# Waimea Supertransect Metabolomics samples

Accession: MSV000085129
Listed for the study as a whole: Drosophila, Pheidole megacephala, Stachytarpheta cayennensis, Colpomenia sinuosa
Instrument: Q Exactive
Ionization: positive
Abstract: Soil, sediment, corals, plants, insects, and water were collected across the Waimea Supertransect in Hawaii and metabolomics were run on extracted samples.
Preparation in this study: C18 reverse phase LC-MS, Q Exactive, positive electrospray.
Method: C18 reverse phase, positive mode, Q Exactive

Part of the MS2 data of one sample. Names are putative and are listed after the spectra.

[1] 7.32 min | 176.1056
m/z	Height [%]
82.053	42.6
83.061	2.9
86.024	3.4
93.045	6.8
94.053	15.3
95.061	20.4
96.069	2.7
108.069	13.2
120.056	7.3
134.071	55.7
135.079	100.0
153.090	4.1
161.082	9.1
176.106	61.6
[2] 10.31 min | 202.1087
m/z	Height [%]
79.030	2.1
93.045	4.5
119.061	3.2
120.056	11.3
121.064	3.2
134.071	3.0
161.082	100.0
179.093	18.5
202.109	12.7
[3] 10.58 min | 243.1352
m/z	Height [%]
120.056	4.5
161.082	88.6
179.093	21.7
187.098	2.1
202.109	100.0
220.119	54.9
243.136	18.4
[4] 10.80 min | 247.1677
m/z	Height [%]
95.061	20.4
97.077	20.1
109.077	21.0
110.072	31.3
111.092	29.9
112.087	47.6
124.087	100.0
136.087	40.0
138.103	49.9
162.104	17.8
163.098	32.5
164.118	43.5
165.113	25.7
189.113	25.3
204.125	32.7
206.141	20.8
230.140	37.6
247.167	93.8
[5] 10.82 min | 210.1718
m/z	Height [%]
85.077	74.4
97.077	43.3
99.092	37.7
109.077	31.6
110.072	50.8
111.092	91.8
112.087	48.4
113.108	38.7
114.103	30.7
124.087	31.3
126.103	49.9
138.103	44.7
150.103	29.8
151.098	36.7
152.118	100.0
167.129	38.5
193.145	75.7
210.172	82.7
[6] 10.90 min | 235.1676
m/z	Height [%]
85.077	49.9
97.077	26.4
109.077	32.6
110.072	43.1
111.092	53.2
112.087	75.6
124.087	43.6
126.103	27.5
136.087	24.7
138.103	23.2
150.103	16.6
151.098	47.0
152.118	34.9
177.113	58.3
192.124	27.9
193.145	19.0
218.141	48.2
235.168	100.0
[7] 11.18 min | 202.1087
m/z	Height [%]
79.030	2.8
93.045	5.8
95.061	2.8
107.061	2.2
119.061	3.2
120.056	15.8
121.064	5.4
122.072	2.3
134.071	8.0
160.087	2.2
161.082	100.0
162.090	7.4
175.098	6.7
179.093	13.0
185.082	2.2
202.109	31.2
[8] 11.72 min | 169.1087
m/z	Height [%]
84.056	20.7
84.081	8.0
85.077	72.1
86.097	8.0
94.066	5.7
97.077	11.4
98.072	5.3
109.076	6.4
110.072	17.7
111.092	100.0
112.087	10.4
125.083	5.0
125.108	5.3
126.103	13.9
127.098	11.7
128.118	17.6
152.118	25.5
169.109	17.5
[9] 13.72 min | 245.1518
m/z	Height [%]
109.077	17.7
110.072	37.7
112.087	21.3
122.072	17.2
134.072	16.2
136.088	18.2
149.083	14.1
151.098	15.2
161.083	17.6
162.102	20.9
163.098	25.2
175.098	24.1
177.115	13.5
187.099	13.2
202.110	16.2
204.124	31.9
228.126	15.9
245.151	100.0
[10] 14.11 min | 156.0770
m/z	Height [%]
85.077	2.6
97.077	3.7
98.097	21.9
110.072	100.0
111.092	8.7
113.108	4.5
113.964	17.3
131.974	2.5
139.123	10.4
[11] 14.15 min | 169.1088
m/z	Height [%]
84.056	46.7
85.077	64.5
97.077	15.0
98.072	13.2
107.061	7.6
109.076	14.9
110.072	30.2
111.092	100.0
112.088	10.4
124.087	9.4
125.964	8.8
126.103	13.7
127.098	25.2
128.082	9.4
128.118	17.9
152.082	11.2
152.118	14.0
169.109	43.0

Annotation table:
1 (176.1056): Ion formula C9H15NNaO+; adduct and structure open. Another ion of the same compound would help confirm this. Estimated probability 0.92.
Fragment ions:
176.106 = precursor
135.079 = C7H12NaO+ loss of C2H3N
2 (202.1087): Formula only (level 4): ion C9H16NO4+; adduct uncertain.
3 (243.1352): No annotation.
4 (247.1677): Ion formula C12H19N6+; adduct and structure open. Another ion of the same compound would help confirm this. Estimated probability 0.90.
Fragment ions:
247.167 = precursor
230.140 = C12H16N5+ loss of NH3
206.141 = C10H16N5+ loss of C2H3N
204.125 = C10H14N5+ loss of C2H5N
189.113 = C10H13N4+ loss of C2H6N2
165.113 = C8H13N4+ loss of C4H6N2
164.118 = C9H14N3+ loss of C3H5N3
163.098 = C8H11N4+ loss of C4H8N2
162.104 = C9H12N3+ loss of C3H7N3
138.103 = C7H12N3+ loss of C5H7N3
112.087 = C5H10N3+ loss of C7H9N3
111.092 = C6H11N2+ loss of C6H8N4
110.072 = C5H8N3+ loss of C7H11N3
109.077 = C6H9N2+ loss of C6H10N4
97.077 = C5H9N2+ loss of C7H10N4
95.061 = C5H7N2+ loss of C7H12N4
5 (210.1718): Ion formula C10H20N5+; adduct and structure open. Another ion of the same compound would help confirm this.
Fragment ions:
210.172 = precursor
193.145 = C10H17N4+ loss of NH3
167.129 = C8H15N4+ loss of C2H5N
152.118 = C8H14N3+ loss of C2H6N2
151.098 = C7H11N4+ loss of C3H9N
150.103 = C8H12N3+ loss of C2H8N2
138.103 = C7H12N3+ loss of C3H8N2
126.103 = C6H12N3+ loss of C4H8N2
114.103 = C5H12N3+ loss of C5H8N2
113.108 = C6H13N2+ loss of C4H7N3
112.087 = C5H10N3+ loss of C5H10N2
111.092 = C6H11N2+ loss of C4H9N3
110.072 = C5H8N3+ loss of C5H12N2
109.077 = C6H9N2+ loss of C4H11N3
99.092 = C5H11N2+ loss of C5H9N3
97.077 = C5H9N2+ loss of C5H11N3
85.077 = C4H9N2+ loss of C6H11N3
6 (235.1676): Ion formula C11H19N6+; adduct and structure open. Another ion of the same compound would help confirm this.
Fragment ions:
235.168 = precursor
218.141 = C11H16N5+ loss of NH3
193.145 = C10H17N4+ loss of CH2N2
192.124 = C9H14N5+ loss of C2H5N
152.118 = C8H14N3+ loss of C3H5N3
151.098 = C7H11N4+ loss of C4H8N2
150.103 = C8H12N3+ loss of C3H7N3
138.103 = C7H12N3+ loss of C4H7N3
126.103 = C6H12N3+ loss of C5H7N3
112.087 = C5H10N3+ loss of C6H9N3
111.092 = C6H11N2+ loss of C5H8N4
110.072 = C5H8N3+ loss of C6H11N3
109.077 = C6H9N2+ loss of C5H10N4
97.077 = C5H9N2+ loss of C6H10N4
85.077 = C4H9N2+ loss of C7H10N4
7 (202.1087): Precursor ion composition C9H16NO4+; no structure assigned.
Fragment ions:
202.109 = precursor
175.098 = C8H15O4+ loss of HCN
8 (169.1087): Ion formula C7H13N4O+; adduct and structure open.
Fragment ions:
169.109 = precursor
127.098 = C5H11N4+ loss of C2H2O
126.103 = C6H12N3+ loss of HNCO
125.083 = C5H9N4+ loss of C2H4O
112.087 = C5H10N3+ loss of C2H3NO
111.092 = C6H11N2+ loss of CH2N2O
110.072 = C5H8N3+ loss of C2H5NO
109.076 = C6H9N2+ loss of CH4N2O
98.072 = C4H8N3+ loss of C3H5NO
97.077 = C5H9N2+ loss of C2H4N2O
94.066 = C6H8N+ loss of CH5N3O
86.097 = C5H12N+ loss of C2HN3O
85.077 = C4H9N2+ loss of C3H4N2O
84.081 = C5H10N+ loss of C2H3N3O
84.056 = C3H6N3+ loss of C4H7NO
9 (245.1518): Ion formula C12H17N6+; adduct and structure open. Another ion of the same compound would help confirm this. Estimated probability 0.94.
Fragment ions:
245.151 = precursor
228.126 = C12H14N5+ loss of NH3
204.124 = C10H14N5+ loss of C2H3N
202.110 = C10H12N5+ loss of C2H5N
187.099 = C10H11N4+ loss of C2H6N2
175.098 = C9H11N4+ loss of C3H6N2
163.098 = C8H11N4+ loss of C4H6N2
162.102 = C9H12N3+ loss of C3H5N3
151.098 = C7H11N4+ loss of C5H6N2
149.083 = C7H9N4+ loss of C5H8N2
112.087 = C5H10N3+ loss of C7H7N3
110.072 = C5H8N3+ loss of C7H9N3
109.077 = C6H9N2+ loss of C6H8N4
10 (156.0770): Ion C6H10N3O2+, likely [M+H]+ of C6H9N3O2; structure open.
Fragment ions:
110.072 = C5H8N3+ loss of CH2O2
Candidates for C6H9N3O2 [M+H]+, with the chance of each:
histidine, NC(Cc1c[nH]cn1)C(=O)O, p=0.29
2-(1H-imidazol-5-ylamino)propanoic acid, CC(Nc1cnc[nH]1)C(=O)O, p=0.08
none of these, p=0.63
11 (169.1088): Ion formula C7H13N4O+; adduct and structure open.
Fragment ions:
169.109 = precursor
152.082 = C7H10N3O+ loss of NH3
128.082 = C5H10N3O+ loss of C2H3N
127.098 = C5H11N4+ loss of C2H2O
126.103 = C6H12N3+ loss of HNCO
112.088 = C5H10N3+ loss of C2H3NO
111.092 = C6H11N2+ loss of CH2N2O
110.072 = C5H8N3+ loss of C2H5NO
109.076 = C6H9N2+ loss of CH4N2O
107.061 = C6H7N2+ loss of CH6N2O
98.072 = C4H8N3+ loss of C3H5NO
97.077 = C5H9N2+ loss of C2H4N2O
85.077 = C4H9N2+ loss of C3H4N2O
84.056 = C3H6N3+ loss of C4H7NO
